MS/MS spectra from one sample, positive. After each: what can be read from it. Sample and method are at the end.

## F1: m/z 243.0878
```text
109.085|2
164.985|2
172.087|26 C10H10N3+ loss of C2HNO2
198.066|6 C11H8N3O+ loss of CH3NO
200.082|6 C11H10N3O+ loss of HNCO
216.077|24 C11H10N3O2+ loss of HCN
243.088|100 C12H11N4O2+ precursor
```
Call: [M+H]+ of C12H10N4O2: lumichrome, Cc1cc2nc3[nH]c(=O)[nH]c(=O)c3nc2cc1C. Class: Pteridines and derivatives. Observed at 6.4 min.
Chance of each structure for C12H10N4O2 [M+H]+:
lumichrome, Cc1cc2nc3[nH]c(=O)[nH]c(=O)c3nc2cc1C: 94%
something else: 6%

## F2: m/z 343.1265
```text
148.037|33 C6H7NNaO2+
199.899|4
206.043|28 C8H9NNaO4+
207.050|100 C8H10NNaO4+•
303.324|15
343.128|9 C16H20N2NaO5+ precursor
```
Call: Ion formula C16H20N2NaO5+; adduct and structure open. This ion alone may not settle the call. Observed at 5.4 min.

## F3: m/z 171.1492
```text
55.055|11 C4H7+
72.045|90 C3H6NO+ loss of C6H13N
83.086|27 C6H11+ loss of C3H8N2O
89.071|100 C3H9N2O+ loss of C6H10
171.149|97 C9H19N2O+ precursor
```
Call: Likely formula C9H18N2O ([M+H]+, ion C9H19N2O+). Observed at 6.4 min.
Chance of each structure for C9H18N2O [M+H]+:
3-Cyclohexyl-1,1-dimethylurea, CN(C)C(=O)NC1CCCCC1: 28%
something else: 72%

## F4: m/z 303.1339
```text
122.060|97 C7H8NO+
136.076|66 C8H10NO+
138.091|28 C8H12NO+
148.039|11 C8H6NO2+
150.055|17 C8H8NO2+
198.090|10
212.107|40 C14H14NO+ loss of C2H5NO3
216.103|10 C13H14NO2+ loss of C3H5NO2
217.973|10
229.134|21 C14H17N2O+ loss of C2H2O3
240.101|10
243.112|15 C14H15N2O2+ loss of C2H4O2
257.129|100 C15H17N2O2+ loss of CH2O2
285.124|9 C16H17N2O3+ loss of H2O
```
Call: Likely formula C16H18N2O4 ([M+H]+, ion C16H19N2O4+). Observed at 5.3 min.

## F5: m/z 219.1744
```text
105.070|6 C8H9+
107.086|9 C8H11+
119.086|8 C9H11+
121.101|9 C9H13+ loss of C6H10O
133.101|5 C10H13+ loss of C5H10O
145.101|8 C11H13+ loss of C4H10O
159.117|15 C12H15+ loss of C3H8O
161.133|5 C12H17+ loss of C3H6O
172.992|6
175.148|5 C13H19+ loss of C2H4O
195.944|8
201.164|6 C15H21+ loss of H2O
203.143|21 C14H19O+ loss of CH4
219.174|100 C15H23O+ precursor
```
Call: Ion formula C15H23O+; adduct and structure open. Observed at 5.8 min.

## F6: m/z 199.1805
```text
72.045|8 C3H6NO+
74.097|100 C4H12N+
83.086|7 C6H11+
100.076|28 C5H10NO+ loss of C6H13N
157.101|4
194.943|7
199.180|27 C11H23N2O+ precursor
```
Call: Likely formula C11H22N2O ([M+H]+, ion C11H23N2O+). Class: Organic carbonic acids and derivatives. Observed at 6.3 min.
Chance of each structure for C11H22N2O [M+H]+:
3-cyclohexyl-1,1-diethylurea, CCN(CC)C(=O)NC1CCCCC1: 20%
something else: 80%

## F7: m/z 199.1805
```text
55.055|3
72.045|6 C3H6NO+
74.097|100 C4H12N+
83.086|7 C6H11+
100.076|29 C5H10NO+ loss of C6H13N
193.947|3
194.944|10
199.181|24 C11H23N2O+ precursor
```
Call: Likely formula C11H22N2O ([M+H]+, ion C11H23N2O+). Class: Organic carbonic acids and derivatives. Observed at 5.7 min.
Chance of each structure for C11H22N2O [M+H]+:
3-cyclohexyl-1,1-diethylurea, CCN(CC)C(=O)NC1CCCCC1: 20%
something else: 80%

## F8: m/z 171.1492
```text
55.055|12 C4H7+
72.045|95 C3H6NO+ loss of C6H13N
83.086|26 C6H11+ loss of C3H8N2O
89.071|100 C3H9N2O+ loss of C6H10
171.149|97 C9H19N2O+ precursor
```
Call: Likely formula C9H18N2O ([M+H]+, ion C9H19N2O+). Observed at 5.5 min.
Chance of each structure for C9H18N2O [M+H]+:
3-Cyclohexyl-1,1-dimethylurea, CN(C)C(=O)NC1CCCCC1: 28%
something else: 72%

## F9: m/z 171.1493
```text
55.055|9 C4H7+
72.045|89 C3H6NO+ loss of C6H13N
83.086|26 C6H11+ loss of C3H8N2O
89.071|100 C3H9N2O+ loss of C6H10
171.149|84 C9H19N2O+ precursor
```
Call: Likely formula C9H18N2O ([M+H]+, ion C9H19N2O+). Observed at 5.9 min.
Chance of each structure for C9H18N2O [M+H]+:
3-Cyclohexyl-1,1-dimethylurea, CN(C)C(=O)NC1CCCCC1: 28%
something else: 72%

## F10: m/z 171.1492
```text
55.055|9 C4H7+
72.045|82 C3H6NO+ loss of C6H13N
83.086|22 C6H11+ loss of C3H8N2O
89.071|100 C3H9N2O+ loss of C6H10
171.149|83 C9H19N2O+ precursor
```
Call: Likely formula C9H18N2O ([M+H]+, ion C9H19N2O+). Observed at 6.0 min.
Chance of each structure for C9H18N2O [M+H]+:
3-Cyclohexyl-1,1-dimethylurea, CN(C)C(=O)NC1CCCCC1: 28%
something else: 72%

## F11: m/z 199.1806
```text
55.055|3
69.070|4
72.045|6 C3H6NO+
74.097|100 C4H12N+
83.086|8 C6H11+
100.076|27 C5H10NO+ loss of C6H13N
194.944|6
199.180|22 C11H23N2O+ precursor
```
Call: Likely formula C11H22N2O ([M+H]+, ion C11H23N2O+). Class: Organic carbonic acids and derivatives. Observed at 6.1 min.
Chance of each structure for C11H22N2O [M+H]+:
3-cyclohexyl-1,1-diethylurea, CCN(CC)C(=O)NC1CCCCC1: 20%
something else: 80%

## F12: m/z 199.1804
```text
72.045|7 C3H6NO+
74.097|100 C4H12N+
83.086|7 C6H11+
100.076|36 C5H10NO+ loss of C6H13N
194.943|10
199.181|26 C11H23N2O+ precursor
```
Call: Likely formula C11H22N2O ([M+H]+, ion C11H23N2O+). Class: Organic carbonic acids and derivatives. Observed at 5.6 min.
Chance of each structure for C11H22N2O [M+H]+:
3-cyclohexyl-1,1-diethylurea, CCN(CC)C(=O)NC1CCCCC1: 20%
something else: 80%

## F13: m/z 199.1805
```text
55.055|3
69.070|3
72.045|6 C3H6NO+
74.097|100 C4H12N+
83.086|7 C6H11+
100.076|28 C5H10NO+ loss of C6H13N
194.944|7
199.181|24 C11H23N2O+ precursor
```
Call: Likely formula C11H22N2O ([M+H]+, ion C11H23N2O+). Class: Organic carbonic acids and derivatives. Observed at 6.2 min.
Chance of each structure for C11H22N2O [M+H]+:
3-cyclohexyl-1,1-diethylurea, CCN(CC)C(=O)NC1CCCCC1: 20%
something else: 80%

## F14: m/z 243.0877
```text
172.087|28 C10H10N3+ loss of C2HNO2
190.097|1
198.066|5 C11H8N3O+ loss of CH3NO
200.082|7 C11H10N3O+ loss of HNCO
216.077|27 C11H10N3O2+ loss of HCN
243.088|100 C12H11N4O2+ precursor
```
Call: C12H10N4O2, seen as [M+H]+. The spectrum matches lumichrome, Cc1cc2nc3nc(O)nc(O)c3nc2cc1C (MSI level 2). (Pteridines and derivatives). Observed at 6.1 min.

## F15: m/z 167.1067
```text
79.055|26 C6H7+ loss of C4H8O2
83.049|3
93.070|21 C7H9+ loss of C3H6O2
95.049|3
105.070|14 C8H9+ loss of C2H6O2
107.086|100 C8H11+ loss of C2H4O2
109.065|3
121.065|5 C8H9O+ loss of C2H6O
121.101|30 C9H13+ loss of CH2O2
131.086|6 C10H11+ loss of 2 H2O
149.045|5
149.096|22 C10H13O+ loss of H2O
167.107|8 C10H15O2+ precursor
```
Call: Ion formula C10H15O2+; adduct and structure open. Observed at 6.3 min.

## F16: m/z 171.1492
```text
55.055|10 C4H7+
72.045|86 C3H6NO+ loss of C6H13N
83.086|28 C6H11+ loss of C3H8N2O
89.071|100 C3H9N2O+ loss of C6H10
171.149|89 C9H19N2O+ precursor
```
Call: Likely formula C9H18N2O ([M+H]+, ion C9H19N2O+). Observed at 5.6 min.
Chance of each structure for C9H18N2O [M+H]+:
3-Cyclohexyl-1,1-dimethylurea, CN(C)C(=O)NC1CCCCC1: 28%
something else: 72%

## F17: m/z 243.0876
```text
145.076|1
172.087|28 C10H10N3+ loss of C2HNO2
173.071|1
174.103|1
190.097|2
198.066|6 C11H8N3O+ loss of CH3NO
200.082|6 C11H10N3O+ loss of HNCO
216.077|26 C11H10N3O2+ loss of HCN
218.092|1
222.093|1
243.088|100 C12H11N4O2+ precursor
```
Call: Putatively lumichrome (C12H10N4O2, [M+H]+): Cc1cc2nc3nc(O)nc(O)c3nc2cc1C. Class: Organoheterocyclic compounds > Pteridines and derivatives. Observed at 6.3 min.

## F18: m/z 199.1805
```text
69.070|3
72.045|6 C3H6NO+
74.097|100 C4H12N+
83.086|7 C6H11+
100.076|30 C5H10NO+ loss of C6H13N
194.943|11
199.181|29 C11H23N2O+ precursor
```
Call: Likely formula C11H22N2O ([M+H]+, ion C11H23N2O+). Class: Organic carbonic acids and derivatives. Observed at 5.4 min.
Chance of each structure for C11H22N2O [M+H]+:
3-cyclohexyl-1,1-diethylurea, CCN(CC)C(=O)NC1CCCCC1: 20%
something else: 80%

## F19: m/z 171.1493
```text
55.055|11 C4H7+
72.045|85 C3H6NO+ loss of C6H13N
83.086|24 C6H11+ loss of C3H8N2O
89.071|100 C3H9N2O+ loss of C6H10
171.149|92 C9H19N2O+ precursor
```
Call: Likely formula C9H18N2O ([M+H]+, ion C9H19N2O+). Observed at 5.4 min.
Chance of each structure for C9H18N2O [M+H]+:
3-Cyclohexyl-1,1-dimethylurea, CN(C)C(=O)NC1CCCCC1: 28%
something else: 72%

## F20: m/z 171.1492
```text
55.055|9 C4H7+
72.045|92 C3H6NO+ loss of C6H13N
83.086|25 C6H11+ loss of C3H8N2O
89.071|100 C3H9N2O+ loss of C6H10
171.149|86 C9H19N2O+ precursor
```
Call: Likely formula C9H18N2O ([M+H]+, ion C9H19N2O+). Observed at 5.3 min.
Chance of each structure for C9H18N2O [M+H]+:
3-Cyclohexyl-1,1-dimethylurea, CN(C)C(=O)NC1CCCCC1: 28%
something else: 72%

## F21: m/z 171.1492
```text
55.055|11 C4H7+
56.965|4
72.045|83 C3H6NO+ loss of C6H13N
83.086|24 C6H11+ loss of C3H8N2O
89.071|100 C3H9N2O+ loss of C6H10
148.977|4
171.149|82 C9H19N2O+ precursor
```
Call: Likely formula C9H18N2O ([M+H]+, ion C9H19N2O+). Observed at 6.2 min.
Chance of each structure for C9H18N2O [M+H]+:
3-Cyclohexyl-1,1-dimethylurea, CN(C)C(=O)NC1CCCCC1: 28%
something else: 72%

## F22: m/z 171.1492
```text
55.055|9 C4H7+
72.045|92 C3H6NO+ loss of C6H13N
83.086|23 C6H11+ loss of C3H8N2O
89.071|100 C3H9N2O+ loss of C6H10
171.149|93 C9H19N2O+ precursor
```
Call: Likely formula C9H18N2O ([M+H]+, ion C9H19N2O+). Observed at 5.8 min.
Chance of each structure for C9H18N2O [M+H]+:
3-Cyclohexyl-1,1-dimethylurea, CN(C)C(=O)NC1CCCCC1: 28%
something else: 72%

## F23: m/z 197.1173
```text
70.066|21
93.070|14 C7H9+
95.086|7 C7H11+
105.070|11 C8H9+ loss of C3H8O3
107.086|48 C8H11+ loss of C3H6O3
109.102|7 C8H13+ loss of C3H4O3
121.064|7 C8H9O+ loss of C3H8O2
133.101|32 C10H13+ loss of CH2O2 + H2O
135.117|42 C10H15+ loss of CH2O3
141.054|8
151.112|12 C10H15O+ loss of CH2O2
161.096|30 C11H13O+ loss of 2 H2O
179.106|100 C11H15O2+ loss of H2O
197.117|77 C11H17O3+ precursor
```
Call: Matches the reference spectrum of Loliolide. Formula C11H16O3, ion [M+H]+, structure CC1(C)CC(O)CC2(C)OC(=O)C=C12. Belongs to Organoheterocyclic compounds > Benzofurans. Observed at 5.8 min.

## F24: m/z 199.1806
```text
55.055|3
72.045|6 C3H6NO+
74.097|100 C4H12N+
83.086|6 C6H11+
100.076|32 C5H10NO+ loss of C6H13N
194.943|6
199.180|24 C11H23N2O+ precursor
```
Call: Likely formula C11H22N2O ([M+H]+, ion C11H23N2O+). Class: Organic carbonic acids and derivatives. Observed at 5.9 min.
Chance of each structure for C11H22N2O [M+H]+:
3-cyclohexyl-1,1-diethylurea, CCN(CC)C(=O)NC1CCCCC1: 20%
something else: 80%

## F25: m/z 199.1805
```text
55.055|3
69.070|4
72.045|5 C3H6NO+
74.097|100 C4H12N+
83.086|9 C6H11+
100.076|31 C5H10NO+ loss of C6H13N
194.944|7
199.181|25 C11H23N2O+ precursor
```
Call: Likely formula C11H22N2O ([M+H]+, ion C11H23N2O+). Class: Organic carbonic acids and derivatives. Observed at 5.8 min.
Chance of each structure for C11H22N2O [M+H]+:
3-cyclohexyl-1,1-diethylurea, CCN(CC)C(=O)NC1CCCCC1: 20%
something else: 80%

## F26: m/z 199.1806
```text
55.055|3
72.045|6 C3H6NO+
74.097|100 C4H12N+
83.086|7 C6H11+
100.076|30 C5H10NO+ loss of C6H13N
194.944|7
199.180|26 C11H23N2O+ precursor
```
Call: Likely formula C11H22N2O ([M+H]+, ion C11H23N2O+). Class: Organic carbonic acids and derivatives. Observed at 6.4 min.
Chance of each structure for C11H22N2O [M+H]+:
3-cyclohexyl-1,1-diethylurea, CCN(CC)C(=O)NC1CCCCC1: 20%
something else: 80%

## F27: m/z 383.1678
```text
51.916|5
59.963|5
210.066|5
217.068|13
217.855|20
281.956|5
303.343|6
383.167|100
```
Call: Not annotated. Observed at 6.4 min.

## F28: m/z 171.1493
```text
55.055|10 C4H7+
72.045|94 C3H6NO+ loss of C6H13N
83.086|28 C6H11+ loss of C3H8N2O
89.071|100 C3H9N2O+ loss of C6H10
148.977|3
171.149|91 C9H19N2O+ precursor
```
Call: Likely formula C9H18N2O ([M+H]+, ion C9H19N2O+). Observed at 6.1 min.
Chance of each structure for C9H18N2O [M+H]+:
3-Cyclohexyl-1,1-dimethylurea, CN(C)C(=O)NC1CCCCC1: 28%
something else: 72%

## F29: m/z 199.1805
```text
55.055|4
69.071|3
72.045|6 C3H6NO+
74.097|100 C4H12N+
83.086|7 C6H11+
100.076|31 C5H10NO+ loss of C6H13N
194.943|7
199.181|25 C11H23N2O+ precursor
```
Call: Likely formula C11H22N2O ([M+H]+, ion C11H23N2O+). Class: Organic carbonic acids and derivatives. Observed at 6.0 min.
Chance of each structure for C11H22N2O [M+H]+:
3-cyclohexyl-1,1-diethylurea, CCN(CC)C(=O)NC1CCCCC1: 20%
something else: 80%

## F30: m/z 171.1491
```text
55.055|11 C4H7+
72.045|94 C3H6NO+ loss of C6H13N
83.086|26 C6H11+ loss of C3H8N2O
89.071|100 C3H9N2O+ loss of C6H10
171.149|98 C9H19N2O+ precursor
```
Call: Likely formula C9H18N2O ([M+H]+, ion C9H19N2O+). Observed at 6.3 min.
Chance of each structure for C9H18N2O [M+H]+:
3-Cyclohexyl-1,1-dimethylurea, CN(C)C(=O)NC1CCCCC1: 28%
something else: 72%

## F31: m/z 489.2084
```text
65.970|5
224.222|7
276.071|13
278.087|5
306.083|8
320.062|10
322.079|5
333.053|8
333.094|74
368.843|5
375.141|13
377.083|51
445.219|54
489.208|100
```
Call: No annotation. Observed at 5.5 min.

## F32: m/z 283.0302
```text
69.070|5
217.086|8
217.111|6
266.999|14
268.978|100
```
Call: Unknown. Observed at 6.3 min.

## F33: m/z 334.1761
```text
60.045|9 C2H6NO+
70.066|100 C4H8N+
150.092|5 C9H12NO+
157.097|34 C7H13N2O2+
185.092|7 C8H13N2O3+
218.235|9
247.144|33 C14H19N2O2+ loss of C3H5NO2
```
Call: Likely formula C17H23N3O4 ([M+H]+, ion C17H24N3O4+). Class: Carboxylic acids and derivatives. Observed at 5.3 min.
Chance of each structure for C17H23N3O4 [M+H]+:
NC(CO)C(=O)N1CCCC1C(=O)NC(C=O)Cc1ccccc1 (in silico): 17%
something else: 83%

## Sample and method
Species: Desmonostoc sp. PCC 7906
Instrument: Q Exactive HF
Study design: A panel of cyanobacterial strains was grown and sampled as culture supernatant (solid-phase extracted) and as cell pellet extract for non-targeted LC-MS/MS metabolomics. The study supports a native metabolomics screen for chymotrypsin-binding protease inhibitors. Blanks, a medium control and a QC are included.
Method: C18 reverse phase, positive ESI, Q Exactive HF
Extract: solid-phase extraction of supernatant
Material: culture supernatant (SPE)
Project: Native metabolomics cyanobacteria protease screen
